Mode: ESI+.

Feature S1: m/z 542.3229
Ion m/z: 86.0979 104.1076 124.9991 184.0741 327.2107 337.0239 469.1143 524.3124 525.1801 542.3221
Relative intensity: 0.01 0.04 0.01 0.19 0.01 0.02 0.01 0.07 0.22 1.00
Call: Lipid: LPC 20:5 (C28H48NO7P, [M+H]+). RT 1.2 min.
Peak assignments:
542.3221: precursor
524.3124: C28H47NO6P+ loss of H2O
184.0741: C5H15NO4P+
124.9991: C2H6O4P+
104.1076: C5H14NO+

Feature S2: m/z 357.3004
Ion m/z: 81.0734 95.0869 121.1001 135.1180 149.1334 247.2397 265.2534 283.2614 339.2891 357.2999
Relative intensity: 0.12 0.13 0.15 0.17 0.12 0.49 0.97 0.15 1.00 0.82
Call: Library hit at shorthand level: MG 18:1 | C21H40O4 | [M+H]+. Compound class: monoacylglycerol. RT 3.0 min.
Peak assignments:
357.2999: precursor
339.2891: C21H39O3+ loss of H2O
265.2534: C18H33O+ loss of C3H8O3
149.1334: C11H17+
135.1180: C10H15+

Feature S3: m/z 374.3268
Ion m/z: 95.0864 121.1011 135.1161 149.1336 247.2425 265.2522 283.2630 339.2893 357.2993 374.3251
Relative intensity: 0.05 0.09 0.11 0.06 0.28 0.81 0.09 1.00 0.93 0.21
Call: [M+NH4]+ of MG 18:1, C21H40O4. RT 3.0 min.
Peak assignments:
374.3251: precursor
357.2993: C21H41O4+ loss of NH3
339.2893: C21H39O3+ loss of H2O + NH3
283.2630: C18H35O2+ loss of C3H9NO2
265.2522: C18H33O+
247.2425: C18H31+
149.1336: C11H17+
135.1161: C10H15+
121.1011: C9H13+
95.0864: C7H11+

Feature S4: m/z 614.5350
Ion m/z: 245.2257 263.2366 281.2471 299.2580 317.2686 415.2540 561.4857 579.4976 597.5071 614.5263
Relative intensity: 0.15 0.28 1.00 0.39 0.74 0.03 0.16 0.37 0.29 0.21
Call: Ion C36H72NO6+, likely [M+NH4]+ of C36H68O6; structure open. RT 3.0 min.
Peak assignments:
597.5071: C36H69O6+ loss of NH3
579.4976: C36H67O5+ loss of H2O + NH3
561.4857: C36H65O4+ loss of 2 H2O + NH3
317.2686: C18H37O4+
299.2580: C18H35O3+
281.2471: C18H33O2+
263.2366: C18H31O+
245.2257: C18H29+

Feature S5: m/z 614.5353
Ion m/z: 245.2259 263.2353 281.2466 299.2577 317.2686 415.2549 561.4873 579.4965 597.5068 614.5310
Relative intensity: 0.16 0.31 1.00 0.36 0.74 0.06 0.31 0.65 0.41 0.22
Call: Ion C36H72NO6+, likely [M+NH4]+ of C36H68O6; structure open. RT 3.2 min.
Peak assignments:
614.5310: precursor
597.5068: C36H69O6+ loss of NH3
579.4965: C36H67O5+ loss of H2O + NH3
561.4873: C36H65O4+ loss of 2 H2O + NH3
317.2686: C18H37O4+
299.2577: C18H35O3+
281.2466: C18H33O2+
245.2259: C18H29+

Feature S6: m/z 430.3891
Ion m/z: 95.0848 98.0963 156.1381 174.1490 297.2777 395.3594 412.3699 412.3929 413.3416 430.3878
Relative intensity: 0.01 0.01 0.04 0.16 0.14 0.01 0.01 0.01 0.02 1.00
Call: Ion C25H52NO4+, likely [M+H]+ of C25H51NO4; structure open. Class: Fatty Acyls. RT 4.2 min.
Peak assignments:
430.3878: precursor
297.2777: C19H37O2+
174.1490: C9H20NO2+
156.1381: C9H18NO+
98.0963: C6H12N+
95.0848: C7H11+
Structure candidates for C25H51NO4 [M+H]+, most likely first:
17% CCCCCCCCCCCCCCCC(=O)OC(C)CN(CC(C)O)CC(C)O (in silico)
83% other

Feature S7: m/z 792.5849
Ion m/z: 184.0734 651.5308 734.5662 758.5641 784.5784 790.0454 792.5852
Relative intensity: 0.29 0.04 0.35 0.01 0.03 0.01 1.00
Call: [M+H]+ of PC O-38:6, C46H82NO7P (rule-based lipid annotation). RT 6.7 min.
Peak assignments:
792.5852: precursor
734.5662: C44H79O6P+•
184.0734: C5H15NO4P+

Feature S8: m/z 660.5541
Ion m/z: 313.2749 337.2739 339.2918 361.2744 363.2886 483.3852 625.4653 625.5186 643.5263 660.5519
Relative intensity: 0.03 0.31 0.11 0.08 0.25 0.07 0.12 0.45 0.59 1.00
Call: [M+NH4]+ of DG 38:5, C41H70O5 (rule-based lipid annotation). Only the total of carbons and double bonds is known. RT 7.6 min.
Peak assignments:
660.5519: precursor
643.5263: C41H71O5+ loss of NH3
625.5186: C41H69O4+ loss of H2O + NH3
363.2886: C23H39O3+
361.2744: C23H37O3+
337.2739: C21H37O3+
313.2749: C19H37O3+

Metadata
Source: Homo sapiens
This injection: clinical group: healthy control; method: positive mode QTOF; material: fasted plasma
Study: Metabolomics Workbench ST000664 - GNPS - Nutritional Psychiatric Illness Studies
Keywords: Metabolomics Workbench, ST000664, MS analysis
